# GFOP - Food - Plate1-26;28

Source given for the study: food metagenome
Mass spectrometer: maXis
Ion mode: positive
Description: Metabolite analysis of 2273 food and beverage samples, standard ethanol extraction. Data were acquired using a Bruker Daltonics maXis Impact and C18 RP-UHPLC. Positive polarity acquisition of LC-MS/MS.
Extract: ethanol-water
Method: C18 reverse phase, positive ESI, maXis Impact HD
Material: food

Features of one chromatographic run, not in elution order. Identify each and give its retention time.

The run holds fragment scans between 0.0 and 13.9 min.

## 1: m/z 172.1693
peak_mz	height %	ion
83.0508	5
100.0768	8
112.1123	5	C7H14N+ (loss of C3H8O)
114.0909	100	C6H12NO+ (loss of C4H10)
115.0959	12
129.1110	4
130.1231	13	C7H16NO+ (loss of C3H6)
172.1688	11	C10H22NO+ (precursor)
Interpretation: Ion C10H22NO+, likely [M+H]+ of C10H21NO; structure open. Confidence 0.98. Retention 5.9 min.
Chance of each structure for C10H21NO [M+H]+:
- WS-23, CNC(=O)C(C)(C(C)C)C(C)C 0.26
- something else 0.74

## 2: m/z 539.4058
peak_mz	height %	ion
83.0863	26	C6H11+
97.1022	4
104.0716	5
139.1479	100	C10H19+
140.1512	10
167.1418	16	C11H19O+
168.1441	3
224.1640	4
270.2056	81	C15H28NO3+
271.2101	12
Interpretation: The ion is C30H55N2O6+. Confidence 0.99. Retention 6.2 min.

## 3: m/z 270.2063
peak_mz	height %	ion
69.0712	9
81.0713	3
83.0865	100	C6H11+
84.0898	6
97.1017	25	C7H13+
139.1479	19	C10H19+
Interpretation: The ion is C15H28NO3+. Confidence 1.00. Retention 6.2 min.

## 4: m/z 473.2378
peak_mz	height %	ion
93.0711	3
105.0697	9	C8H9+
117.0701	23	C9H9+
119.0858	7	C9H11+
129.0681	3
131.0850	47	C10H11+
132.0900	5
144.0913	4
145.1002	24	C11H13+
146.1050	4
158.1073	4
173.1319	100	C13H17+
174.1346	13
233.1523	3
Interpretation: The ion is C23H37O10+. Confidence 0.99. Retention 5.3 min.

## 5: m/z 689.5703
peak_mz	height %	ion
183.1759	3
383.3153	2	C23H43O4+
411.3474	4	C25H47O4+
433.3264	2	C25H46NaO4+
439.3777	6
461.3683	3
462.3526	3
467.4067	12
468.4138	4
489.3916	9	C29H54NaO4+
490.3907	3
495.4385	2
523.4713	3
689.5701	100	C41H78NaO6+ (precursor)
Interpretation: Tentative composition C41H78NaO6+. Retention 10.6 min.
